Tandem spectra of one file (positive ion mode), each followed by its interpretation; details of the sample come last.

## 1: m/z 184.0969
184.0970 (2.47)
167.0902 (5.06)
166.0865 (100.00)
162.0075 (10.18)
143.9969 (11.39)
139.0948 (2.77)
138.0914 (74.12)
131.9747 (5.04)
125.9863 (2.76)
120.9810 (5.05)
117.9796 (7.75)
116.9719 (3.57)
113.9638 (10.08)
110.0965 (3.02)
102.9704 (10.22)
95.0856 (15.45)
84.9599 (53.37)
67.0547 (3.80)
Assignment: Ion C9H14NO3+, likely [M+H]+ of C9H13NO3; structure open. (p = 0.96). tR 3.3 min.
Fragment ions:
  95.0856 C7H11+ loss of C2H3NO3
  138.0914 C8H12NO+ loss of CH2O2
  166.0865 C9H12NO2+ loss of H2O
  184.0970 C9H14NO3+ (precursor)

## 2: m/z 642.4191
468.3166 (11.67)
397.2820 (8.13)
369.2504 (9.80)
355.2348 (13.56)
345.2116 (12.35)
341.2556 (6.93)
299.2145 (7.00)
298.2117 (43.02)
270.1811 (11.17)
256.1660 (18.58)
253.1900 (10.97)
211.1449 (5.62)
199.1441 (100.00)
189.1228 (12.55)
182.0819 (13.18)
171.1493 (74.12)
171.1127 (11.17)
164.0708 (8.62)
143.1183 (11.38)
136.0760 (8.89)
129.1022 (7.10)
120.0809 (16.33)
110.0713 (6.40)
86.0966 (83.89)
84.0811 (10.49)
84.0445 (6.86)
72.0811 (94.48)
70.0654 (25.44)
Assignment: Ion C30H56N7O8+, likely [M+H]+ of C30H55N7O8; structure open. Likely class: Polypeptides. (p = 0.92). tR 3.1 min.
Fragment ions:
  70.0654 C4H8N+
  72.0811 C4H10N+
  84.0445 C4H6NO+
  84.0811 C5H10N+
  86.0966 C5H12N+
  110.0713 C5H8N3+
  120.0809 C8H10N+
  129.1022 C6H13N2O+
  136.0760 C8H10NO+
  143.1183 C7H15N2O+
  164.0708 C9H10NO2+
  171.1127 C8H15N2O2+
  171.1493 C9H19N2O+
  182.0819 C9H12NO3+
  189.1228 C8H17N2O3+
  199.1441 C10H19N2O2+
  211.1449 C11H19N2O2+
  253.1900 C12H23N5O+•
  256.1660 C12H22N3O3+
  270.1811 C13H24N3O3+
  341.2556 C17H33N4O3+
  345.2116 C13H27N7O4+•
  355.2348 C17H31N4O4+
  369.2504 C18H33N4O4+
  397.2820 C20H37N4O4+
  468.3166 C23H42N5O5+ loss of C7H14N2O3

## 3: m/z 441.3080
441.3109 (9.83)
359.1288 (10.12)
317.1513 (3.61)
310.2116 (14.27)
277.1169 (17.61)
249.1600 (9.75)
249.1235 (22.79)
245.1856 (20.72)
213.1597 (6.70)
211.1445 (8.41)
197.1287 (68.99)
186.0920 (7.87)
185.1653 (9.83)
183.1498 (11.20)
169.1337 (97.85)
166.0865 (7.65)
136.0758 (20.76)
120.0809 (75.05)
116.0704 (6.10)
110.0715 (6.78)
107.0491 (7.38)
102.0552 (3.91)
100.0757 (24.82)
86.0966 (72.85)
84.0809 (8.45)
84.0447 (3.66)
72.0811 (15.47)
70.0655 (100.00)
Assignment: Ion C22H41N4O5+, likely [M+H]+ of C22H40N4O5; structure open. (p = 0.94). tR 3.2 min.
Fragment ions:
  70.0655 C4H8N+
  72.0811 C4H10N+
  84.0809 C5H10N+
  86.0966 C5H12N+
  100.0757 C5H10NO+
  107.0491 C7H7O+
  110.0715 C5H8N3+
  116.0704 C5H10NO2+
  120.0809 C8H10N+
  136.0758 C8H10NO+
  166.0865 C9H12NO2+
  169.1337 C9H17N2O+
  183.1498 C10H19N2O+
  185.1653 C10H21N2O+
  186.0920 C12H12NO+
  197.1287 C10H17N2O2+
  211.1445 C11H19N2O2+
  213.1597 C11H21N2O2+
  245.1856 C12H25N2O3+ loss of C10H16N2O2
  249.1600 C14H21N2O2+ loss of C8H20N2O3
  310.2116 C16H28N3O3+ loss of C6H13NO2
  441.3109 C22H41N4O5+ (precursor)

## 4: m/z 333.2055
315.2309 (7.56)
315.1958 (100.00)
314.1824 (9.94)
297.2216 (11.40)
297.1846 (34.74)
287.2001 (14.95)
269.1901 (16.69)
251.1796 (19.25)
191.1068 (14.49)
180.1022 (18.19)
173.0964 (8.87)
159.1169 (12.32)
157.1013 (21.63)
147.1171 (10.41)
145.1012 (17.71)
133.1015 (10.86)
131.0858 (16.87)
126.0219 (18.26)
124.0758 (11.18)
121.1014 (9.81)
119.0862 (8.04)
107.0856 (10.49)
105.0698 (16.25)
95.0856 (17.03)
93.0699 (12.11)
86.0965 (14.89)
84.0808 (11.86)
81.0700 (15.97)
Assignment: Precursor ion composition C20H29O4+; no structure assigned. tR 3.1 min.
Fragment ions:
  81.0700 C6H9+
  93.0699 C7H9+
  95.0856 C7H11+
  105.0698 C8H9+
  107.0856 C8H11+
  119.0862 C9H11+
  121.1014 C9H13+
  131.0858 C10H11+
  133.1015 C10H13+
  145.1012 C11H13+ loss of C9H16O4
  147.1171 C11H15+ loss of C9H14O4
  157.1013 C12H13+ loss of C8H16O4
  159.1169 C12H15+ loss of C8H14O4
  173.0964 C12H13O+ loss of C8H16O3
  191.1068 C12H15O2+ loss of C8H14O2
  251.1796 C19H23+ loss of CH6O4
  269.1901 C19H25O+ loss of CH2O2 + H2O
  287.2001 C19H27O2+ loss of CH2O2
  297.1846 C20H25O2+ loss of 2 H2O
  315.1958 C20H27O3+ loss of H2O

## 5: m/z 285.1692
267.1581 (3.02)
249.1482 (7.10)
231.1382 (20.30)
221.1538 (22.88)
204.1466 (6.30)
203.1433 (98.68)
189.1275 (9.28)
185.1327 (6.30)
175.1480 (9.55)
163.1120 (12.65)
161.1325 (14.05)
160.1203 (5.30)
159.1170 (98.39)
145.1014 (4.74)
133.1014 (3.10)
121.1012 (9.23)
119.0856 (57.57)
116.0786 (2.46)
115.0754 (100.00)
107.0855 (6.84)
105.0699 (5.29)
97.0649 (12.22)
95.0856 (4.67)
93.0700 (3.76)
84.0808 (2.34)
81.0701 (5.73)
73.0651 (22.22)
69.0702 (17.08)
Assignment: Ion formula C15H25O5+; adduct and structure open. (p = 0.99). tR 2.9 min.
Fragment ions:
  69.0702 C5H9+
  73.0651 C4H9O+
  81.0701 C6H9+
  95.0856 C7H11+ loss of C8H14O5
  97.0649 C6H9O+ loss of C9H16O4
  105.0699 C8H9+ loss of C7H16O5
  107.0855 C8H11+ loss of C7H14O5
  115.0754 C6H11O2+ loss of C9H14O3
  119.0856 C9H11+ loss of C6H14O5
  121.1012 C9H13+ loss of C6H12O5
  145.1014 C11H13+ loss of C4H12O5
  159.1170 C12H15+ loss of C3H10O5
  161.1325 C12H17+ loss of C3H8O5
  163.1120 C11H15O+ loss of C4H10O4
  175.1480 C13H19+ loss of C2H6O5
  185.1327 C14H17+ loss of CH8O5
  189.1275 C13H17O+ loss of C2H8O4
  203.1433 C14H19O+ loss of CH6O4
  221.1538 C14H21O2+ loss of CH2O2 + H2O
  231.1382 C15H19O2+ loss of 3 H2O
  249.1482 C15H21O3+ loss of 2 H2O

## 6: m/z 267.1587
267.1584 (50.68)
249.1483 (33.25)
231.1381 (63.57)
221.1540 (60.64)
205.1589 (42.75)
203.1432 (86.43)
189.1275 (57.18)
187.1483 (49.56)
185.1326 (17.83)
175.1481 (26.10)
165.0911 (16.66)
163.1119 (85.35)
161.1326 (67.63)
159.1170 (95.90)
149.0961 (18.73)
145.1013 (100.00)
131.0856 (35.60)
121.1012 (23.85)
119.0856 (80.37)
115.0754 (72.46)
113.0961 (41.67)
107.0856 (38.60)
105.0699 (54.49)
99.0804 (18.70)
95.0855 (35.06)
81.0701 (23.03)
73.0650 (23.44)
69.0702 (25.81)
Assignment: Ion formula C15H23O4+; adduct and structure open. (p = 1.00). tR 2.9 min.
Fragment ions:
  69.0702 C5H9+ loss of C10H14O4
  73.0650 C4H9O+ loss of C11H14O3
  81.0701 C6H9+ loss of C9H14O4
  95.0855 C7H11+ loss of C8H12O4
  99.0804 C6H11O+ loss of C9H12O3
  105.0699 C8H9+ loss of C7H14O4
  107.0856 C8H11+ loss of C7H12O4
  113.0961 C7H13O+ loss of C8H10O3
  115.0754 C6H11O2+ loss of C9H12O2
  119.0856 C9H11+ loss of C6H12O4
  121.1012 C9H13+ loss of C6H10O4
  131.0856 C10H11+ loss of C5H12O4
  145.1013 C11H13+ loss of C4H10O4
  149.0961 C10H13O+ loss of C5H10O3
  159.1170 C12H15+ loss of C3H8O4
  161.1326 C12H17+ loss of C3H6O4
  163.1119 C11H15O+ loss of C4H8O3
  165.0911 C10H13O2+ loss of C5H10O2
  175.1481 C13H19+ loss of C2H4O4
  185.1326 C14H17+ loss of CH6O4
  187.1483 C14H19+ loss of CH4O4
  189.1275 C13H17O+ loss of C2H6O3
  203.1432 C14H19O+ loss of CH2O2 + H2O
  205.1589 C14H21O+ loss of CH2O3
  221.1540 C14H21O2+ loss of CH2O2
  231.1381 C15H19O2+ loss of 2 H2O
  249.1483 C15H21O3+ loss of H2O
  267.1584 C15H23O4+ (precursor)

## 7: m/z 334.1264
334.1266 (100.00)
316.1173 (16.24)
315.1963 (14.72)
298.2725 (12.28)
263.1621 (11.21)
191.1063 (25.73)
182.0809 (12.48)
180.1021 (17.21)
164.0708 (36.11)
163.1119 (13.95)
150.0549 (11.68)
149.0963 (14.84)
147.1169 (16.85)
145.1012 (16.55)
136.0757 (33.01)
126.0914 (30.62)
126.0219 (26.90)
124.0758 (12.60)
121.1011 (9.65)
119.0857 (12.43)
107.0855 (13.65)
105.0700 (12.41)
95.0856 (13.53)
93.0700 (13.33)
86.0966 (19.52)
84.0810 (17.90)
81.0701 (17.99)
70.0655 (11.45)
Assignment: Ion formula C15H21NNaO6+; adduct and structure open. Another ion of the same compound would help confirm this. (p = 0.94). tR 3.1 min.
Fragment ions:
  70.0655 C4H8N+
  81.0701 C6H9+
  84.0810 C5H10N+
  86.0966 C5H12N+
  93.0700 C7H9+
  95.0856 C7H11+
  105.0700 C8H9+
  107.0855 C8H11+
  119.0857 C9H11+
  121.1011 C9H13+
  124.0758 C7H10NO+
  126.0914 C7H12NO+
  136.0757 C8H10NO+ loss of C7H11NaO5
  145.1012 C11H13+ loss of C4H8NNaO6
  147.1169 C11H15+ loss of C4H6NNaO6
  149.0963 C10H13O+ loss of C5H8NNaO5
  150.0549 C8H8NO2+ loss of C7H13NaO4
  163.1119 C11H15O+ loss of C4H6NNaO5
  164.0708 C9H10NO2+ loss of C6H11NaO4
  180.1021 C10H14NO2+ loss of C5H7NaO4
  182.0809 C9H12NO3+ loss of C6H9NaO3
  191.1063 C12H15O2+ loss of C3H6NNaO4
  334.1266 C15H21NNaO6+ (precursor)

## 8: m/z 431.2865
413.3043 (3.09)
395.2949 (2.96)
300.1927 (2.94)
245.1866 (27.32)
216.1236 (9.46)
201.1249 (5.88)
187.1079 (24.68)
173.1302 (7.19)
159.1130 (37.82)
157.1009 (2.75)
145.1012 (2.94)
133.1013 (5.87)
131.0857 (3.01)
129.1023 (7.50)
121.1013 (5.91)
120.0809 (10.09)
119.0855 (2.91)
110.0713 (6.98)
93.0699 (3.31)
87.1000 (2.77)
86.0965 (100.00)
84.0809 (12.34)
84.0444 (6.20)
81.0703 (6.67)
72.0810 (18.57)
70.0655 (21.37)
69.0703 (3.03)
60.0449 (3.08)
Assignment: Ion C20H39N4O6+, likely [M+H]+ of C20H38N4O6; structure open. Likely class: Carboxylic acids and derivatives. (p = 0.96). tR 3.0 min.
Fragment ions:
  70.0655 C4H8N+
  72.0810 C4H10N+
  81.0703 C6H9+
  84.0444 C4H6NO+
  84.0809 C5H10N+
  86.0965 C5H12N+
  110.0713 C5H8N3+
  120.0809 C8H10N+
  121.1013 C9H13+
  129.1023 C6H13N2O+
  133.1013 C10H13+
  159.1130 C7H15N2O2+
  187.1079 C8H15N2O3+
  216.1236 C10H18NO4+
  245.1866 C12H25N2O3+ loss of C8H14N2O3

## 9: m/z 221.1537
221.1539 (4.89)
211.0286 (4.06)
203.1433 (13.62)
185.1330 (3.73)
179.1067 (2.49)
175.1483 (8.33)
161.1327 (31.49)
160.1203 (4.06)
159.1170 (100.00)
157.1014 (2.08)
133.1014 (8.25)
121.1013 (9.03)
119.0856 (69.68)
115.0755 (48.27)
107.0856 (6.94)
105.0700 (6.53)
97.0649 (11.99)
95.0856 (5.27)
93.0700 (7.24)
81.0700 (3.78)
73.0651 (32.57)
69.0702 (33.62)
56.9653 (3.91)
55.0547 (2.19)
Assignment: Ion formula C14H21O2+; adduct and structure open. (p = 1.00). tR 2.9 min.
Fragment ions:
  69.0702 C5H9+ loss of C9H12O2
  73.0651 C4H9O+ loss of C10H12O
  93.0700 C7H9+ loss of C7H12O2
  95.0856 C7H11+ loss of C7H10O2
  97.0649 C6H9O+ loss of C8H12O
  105.0700 C8H9+ loss of C6H12O2
  107.0856 C8H11+ loss of C6H10O2
  115.0755 C6H11O2+ loss of C8H10
  119.0856 C9H11+ loss of C5H10O2
  121.1013 C9H13+ loss of C5H8O2
  133.1014 C10H13+ loss of C4H8O2
  159.1170 C12H15+ loss of C2H6O2
  161.1327 C12H17+ loss of C2H4O2
  175.1483 C13H19+ loss of CH2O2
  203.1433 C14H19O+ loss of H2O
  221.1539 C14H21O2+ (precursor)

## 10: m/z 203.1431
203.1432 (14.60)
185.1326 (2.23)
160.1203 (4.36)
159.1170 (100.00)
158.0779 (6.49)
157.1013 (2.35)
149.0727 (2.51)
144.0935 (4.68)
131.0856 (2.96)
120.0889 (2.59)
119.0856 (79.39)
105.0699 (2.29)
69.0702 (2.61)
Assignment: Ion formula C14H19O+; adduct and structure open. (p = 0.99) May be an in-source fragment of scan 5. tR 2.9 min.
Fragment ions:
  119.0856 C9H11+ loss of C5H8O
  159.1170 C12H15+ loss of C2H4O
  203.1432 C14H19O+ (precursor)

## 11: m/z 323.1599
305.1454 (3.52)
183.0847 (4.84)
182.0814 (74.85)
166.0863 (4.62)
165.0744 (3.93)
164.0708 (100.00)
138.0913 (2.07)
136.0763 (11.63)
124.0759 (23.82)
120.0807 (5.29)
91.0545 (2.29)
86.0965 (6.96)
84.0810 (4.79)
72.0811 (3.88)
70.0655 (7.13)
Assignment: Best ion formula, uncertain: C16H23N2O5+. (p = 0.51). tR 3.0 min.
Fragment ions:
  70.0655 C4H8N+
  84.0810 C5H10N+
  86.0965 C5H12N+
  120.0807 C8H10N+
  124.0759 C7H10NO+ loss of C9H13NO4
  136.0763 C8H10NO+ loss of C8H13NO4
  164.0708 C9H10NO2+ loss of C7H13NO3
  166.0863 C9H12NO2+ loss of C7H11NO3
  182.0814 C9H12NO3+ loss of C7H11NO2

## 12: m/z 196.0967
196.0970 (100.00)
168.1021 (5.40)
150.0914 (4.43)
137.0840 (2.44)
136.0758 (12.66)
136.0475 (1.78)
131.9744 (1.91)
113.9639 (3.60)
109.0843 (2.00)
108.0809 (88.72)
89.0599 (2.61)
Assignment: Ion formula C10H14NO3+; adduct and structure open. (p = 1.00). tR 3.1 min.
Fragment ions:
  108.0809 C7H10N+ loss of C3H4O3
  136.0758 C8H10NO+ loss of C2H4O2
  150.0914 C9H12NO+ loss of CH2O2
  168.1021 C9H14NO2+ loss of CO
  196.0970 C10H14NO3+ (precursor)
